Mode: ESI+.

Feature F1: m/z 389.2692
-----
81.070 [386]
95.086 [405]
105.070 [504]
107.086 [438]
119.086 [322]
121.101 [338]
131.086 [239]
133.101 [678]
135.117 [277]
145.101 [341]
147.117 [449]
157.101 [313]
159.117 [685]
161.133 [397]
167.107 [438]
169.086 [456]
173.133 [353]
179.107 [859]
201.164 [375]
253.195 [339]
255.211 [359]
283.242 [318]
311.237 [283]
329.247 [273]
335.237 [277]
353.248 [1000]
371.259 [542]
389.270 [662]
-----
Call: Level 3: related to the [M+H-H2O]+ ion of a known compound, CC(C(O)CC(=O)O)C1CCC2C3C(O)CC4CC(O)CCC4(C)C3CCC12C, with -H2 (-2.0157 Da). Ion formula C24H37O4+. The formula is firmer than the structure. Eluted at 3.8 min.
Peaks:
  95.086 = C7H11+
  105.070 = C8H9+
  107.086 = C8H11+
  119.086 = C9H11+
  121.101 = C9H13+
  131.086 = C10H11+
  133.101 = C10H13+
  135.117 = C10H15+
  145.101 = C11H13+
  147.117 = C11H15+
  157.101 = C12H13+
  159.117 = C12H15+
  161.133 = C12H17+
  167.107 = C10H15O2+
  169.086 = C9H13O3+
  173.133 = C13H17+
  179.107 = C11H15O2+
  201.164 = C15H21+
  253.195 = C19H25+
  255.211 = C19H27+
  283.242 = C21H31+
  311.237 = C22H31O+ loss of C2H6O3
  335.237 = C24H31O+ loss of 3 H2O
  353.248 = C24H33O2+ loss of 2 H2O
  371.259 = C24H35O3+ loss of H2O
  389.270 = C24H37O4+ precursor

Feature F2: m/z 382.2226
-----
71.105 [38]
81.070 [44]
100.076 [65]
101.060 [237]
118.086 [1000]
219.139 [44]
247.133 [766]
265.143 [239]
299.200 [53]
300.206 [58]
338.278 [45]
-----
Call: Ion formula C20H32NO6+; adduct and structure open. Eluted at 3.3 min.
Ranked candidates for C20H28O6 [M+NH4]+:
  3b,8a-Dihydroxy-6b-angeloyloxy-7(11)-eremophilen-12,8-olide, CC=C(C)C(=O)OC1C2=C(C)C(=O)OC2(O)CC2CCC(O)C(C)C21C (21%)
  none of these (79%)
Peaks:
  81.070 = C6H9+
  100.076 = C5H10NO+
  101.060 = C5H9O2+
  118.086 = C5H12NO2+
  219.139 = C14H19O2+
  247.133 = C15H19O3+
  265.143 = C15H21O4+

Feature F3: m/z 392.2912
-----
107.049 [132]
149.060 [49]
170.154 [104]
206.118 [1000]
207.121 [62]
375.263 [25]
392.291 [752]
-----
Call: Ion C22H38N3O3+, likely [M+H]+ of C22H37N3O3; structure open. Eluted at 3.3 min.
Peaks:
  107.049 = C7H7O+
  149.060 = C9H9O2+
  170.154 = C10H20NO+
  206.118 = C12H16NO2+
  392.291 = C22H38N3O3+ precursor

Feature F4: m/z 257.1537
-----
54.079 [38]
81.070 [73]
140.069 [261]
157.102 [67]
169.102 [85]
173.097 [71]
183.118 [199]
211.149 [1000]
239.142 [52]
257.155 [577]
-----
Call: Ion formula C17H21O2+; adduct and structure open. Eluted at 3.6 min.
Ranked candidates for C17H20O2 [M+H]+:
  CC12CCCC3(C)c4ccccc4C(C(=O)OC1)C23 (6%)
  3-phenyladamantane-1-carboxylic acid, O=C(O)C12CC3CC(C1)CC(c1ccccc1)(C3)C2 (5%)
  CC1(C)CC2CC=CCC2(C(=O)O)c2ccccc21 (4%)
  2-(3,4,5,6,7,8-hexahydroanthracen-1-yl)propanoic acid, CC(C(=O)O)C1=CCCc2cc3c(cc21)CCCC3 (3%)
  none of these (82%)
Peaks:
  81.070 = C6H9+
  157.102 = C12H13+
  169.102 = C13H13+ loss of C4H8O2
  173.097 = C12H13O+ loss of C5H8O
  211.149 = C16H19+ loss of CH2O2
  257.155 = C17H21O2+ precursor

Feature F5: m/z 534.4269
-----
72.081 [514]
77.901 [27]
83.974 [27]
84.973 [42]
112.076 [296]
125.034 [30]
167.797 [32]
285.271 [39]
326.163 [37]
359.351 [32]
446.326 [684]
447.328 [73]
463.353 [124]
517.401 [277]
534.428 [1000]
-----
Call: Ion formula C31H56N3O4+; adduct and structure open. Likely class: Steroids and steroid derivatives. Eluted at 3.4 min.
Peaks:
  72.081 = C4H10N+
  112.076 = C6H10NO+
  125.034 = C5H5N2O2+
  446.326 = C27H44NO4+ loss of C4H12N2
  463.353 = C27H47N2O4+ loss of C4H9N
  517.401 = C31H53N2O4+ loss of NH3
  534.428 = C31H56N3O4+ precursor

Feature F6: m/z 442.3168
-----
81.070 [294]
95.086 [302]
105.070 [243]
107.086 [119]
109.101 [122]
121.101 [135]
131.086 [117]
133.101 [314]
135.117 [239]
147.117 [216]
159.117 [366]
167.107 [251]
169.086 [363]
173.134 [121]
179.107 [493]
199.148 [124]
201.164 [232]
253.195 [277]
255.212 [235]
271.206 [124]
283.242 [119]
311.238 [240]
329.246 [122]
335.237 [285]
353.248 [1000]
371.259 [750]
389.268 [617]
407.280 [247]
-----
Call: Ion C24H44NO6+, likely [M+NH4]+ of C24H40O6; structure open. Likely class: Steroids and steroid derivatives. Eluted at 3.8 min.
Peaks:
  81.070 = C6H9+
  95.086 = C7H11+
  105.070 = C8H9+
  107.086 = C8H11+
  109.101 = C8H13+
  121.101 = C9H13+
  131.086 = C10H11+
  133.101 = C10H13+
  135.117 = C10H15+
  147.117 = C11H15+
  159.117 = C12H15+
  167.107 = C10H15O2+
  169.086 = C9H13O3+
  173.134 = C13H17+
  179.107 = C11H15O2+
  199.148 = C15H19+
  201.164 = C15H21+
  283.242 = C21H31+
  353.248 = C24H33O2+ loss of H11NO4
  371.259 = C24H35O3+ loss of H9NO3
  389.268 = C24H37O4+ loss of 2 H2O + NH3
  407.280 = C24H39O5+ loss of H2O + NH3

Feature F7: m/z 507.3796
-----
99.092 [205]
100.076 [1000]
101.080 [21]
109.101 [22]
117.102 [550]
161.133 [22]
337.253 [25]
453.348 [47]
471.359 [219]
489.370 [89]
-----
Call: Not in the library, but it fragments like N-acetyl-1,3-diaminopropane-CDCA (CC(=O)NCCCNC(=O)CCC(C)C1CCC2C3C(O)CC4CC(O)CCC4(C)C3CCC12C) offset by +15.9949 = +O. Formula C29H50N2O5, [M+H]+. Treat the relationship as a lead only. Eluted at 4.1 min.
Peaks:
  99.092 = C5H11N2+
  100.076 = C5H10NO+
  109.101 = C8H13+
  117.102 = C5H13N2O+
  161.133 = C12H17+

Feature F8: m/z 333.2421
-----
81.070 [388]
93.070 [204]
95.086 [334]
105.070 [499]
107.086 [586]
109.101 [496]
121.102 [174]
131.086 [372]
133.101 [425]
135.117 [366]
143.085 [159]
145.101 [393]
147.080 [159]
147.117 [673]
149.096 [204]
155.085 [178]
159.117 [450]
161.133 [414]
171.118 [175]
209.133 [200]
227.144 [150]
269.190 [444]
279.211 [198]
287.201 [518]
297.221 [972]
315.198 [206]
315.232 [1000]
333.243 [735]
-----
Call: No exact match. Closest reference: cholic acid, CC(CCC(=O)O)C1CCC2C3C(O)CC4CC(O)CCC4(C)C3CC(O)C12C ([M+H-H2O]+ 391.2843), shifted by -58.0419 (-C3H6O). Ion formula C21H33O3+. The link is tentative. Eluted at 3.8 min.
Peaks:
  81.070 = C6H9+
  93.070 = C7H9+
  95.086 = C7H11+
  105.070 = C8H9+
  107.086 = C8H11+
  109.101 = C8H13+
  121.102 = C9H13+
  131.086 = C10H11+
  133.101 = C10H13+
  135.117 = C10H15+
  143.085 = C11H11+
  145.101 = C11H13+
  147.117 = C11H15+
  159.117 = C12H15+
  161.133 = C12H17+
  171.118 = C13H15+
  279.211 = C21H27+ loss of 3 H2O
  297.221 = C21H29O+ loss of 2 H2O
  315.232 = C21H31O2+ loss of H2O
  333.243 = C21H33O3+ precursor

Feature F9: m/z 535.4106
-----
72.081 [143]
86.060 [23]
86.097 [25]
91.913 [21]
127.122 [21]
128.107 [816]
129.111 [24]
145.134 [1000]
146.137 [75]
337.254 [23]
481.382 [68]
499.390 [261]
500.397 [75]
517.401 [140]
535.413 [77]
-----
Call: Ion C31H55N2O5+, likely [M+H]+ of C31H54N2O5; structure open. Likely class: Steroids and steroid derivatives. Eluted at 4.4 min.
Ranked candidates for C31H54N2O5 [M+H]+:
  CC(=O)NCCCCCNC(=O)CCC(C)C1CCC2C3C(O)C(O)C4CC(O)CCC4(C)C3CCC12C (in silico) (20%)
  none of these (80%)
Peaks:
  72.081 = C4H10N+
  128.107 = C7H14NO+
  145.134 = C7H17N2O+
  499.390 = C31H51N2O3+ loss of 2 H2O
  517.401 = C31H53N2O4+ loss of H2O
  535.413 = C31H55N2O5+ precursor

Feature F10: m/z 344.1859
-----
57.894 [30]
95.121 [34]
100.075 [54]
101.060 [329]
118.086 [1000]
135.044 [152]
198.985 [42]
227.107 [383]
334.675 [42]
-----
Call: Ion formula probably C20H26NO4+. Eluted at 3.5 min.
Peaks:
  100.075 = C5H10NO+
  101.060 = C5H9O2+
  118.086 = C5H12NO2+
  135.044 = C8H7O2+
  227.107 = C15H15O2+

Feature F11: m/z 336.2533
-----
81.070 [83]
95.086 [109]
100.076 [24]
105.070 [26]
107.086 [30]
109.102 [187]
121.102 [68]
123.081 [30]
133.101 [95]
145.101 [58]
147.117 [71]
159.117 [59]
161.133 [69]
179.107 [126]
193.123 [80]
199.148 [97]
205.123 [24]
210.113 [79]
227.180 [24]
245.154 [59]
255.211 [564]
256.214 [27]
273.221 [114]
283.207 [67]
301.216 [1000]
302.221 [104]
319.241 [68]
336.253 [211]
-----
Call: Ion C20H34NO3+, likely [M+NH4]+ of C20H30O3; structure open. Eluted at 4.4 min.
Peaks:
  81.070 = C6H9+
  95.086 = C7H11+
  109.102 = C8H13+
  121.102 = C9H13+
  133.101 = C10H13+
  145.101 = C11H13+
  147.117 = C11H15+
  159.117 = C12H15+
  161.133 = C12H17+
  179.107 = C11H15O2+
  193.123 = C12H17O2+
  210.113 = C11H16NO3+
  255.211 = C19H27+ loss of CH7NO3
  273.221 = C19H29O+ loss of CH5NO2
  283.207 = C20H27O+ loss of 2 H2O + NH3
  301.216 = C20H29O2+ loss of H2O + NH3
  336.253 = C20H34NO3+ precursor

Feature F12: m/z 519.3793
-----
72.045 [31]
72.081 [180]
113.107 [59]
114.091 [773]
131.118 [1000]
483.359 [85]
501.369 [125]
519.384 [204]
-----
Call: Ion C30H51N2O5+, likely [M+H]+ of C30H50N2O5; structure open. Likely class: Steroids and steroid derivatives. Eluted at 4.4 min.
Ranked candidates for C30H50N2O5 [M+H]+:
  CC(=O)NCCCCNC(=O)CCC(C)C1CCC2C3C(O)CC4CC(O)CCC4(C)C3CC(=O)C12C (in silico) (14%)
  CC(=O)NCCCCNC(=O)CCC(C)C1CCC2C3C(=O)C(O)C4CC(O)CCC4(C)C3CCC12C (in silico) (3%)
  none of these (83%)
Peaks:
  72.081 = C4H10N+
  113.107 = C6H13N2+
  114.091 = C6H12NO+
  131.118 = C6H15N2O+
  483.359 = C30H47N2O3+ loss of 2 H2O
  501.369 = C30H49N2O4+ loss of H2O
  519.384 = C30H51N2O5+ precursor

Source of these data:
Organism or sample type: Rattus norvegicus
Mass spectrometer: Q Exactive
Preparation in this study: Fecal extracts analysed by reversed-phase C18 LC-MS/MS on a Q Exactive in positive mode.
Sample metadata: material: feces; treatment: prebiotic diet; setting: chronic disruption of rhythms
Dataset: ONR Primary - Rat - fecal
Accession: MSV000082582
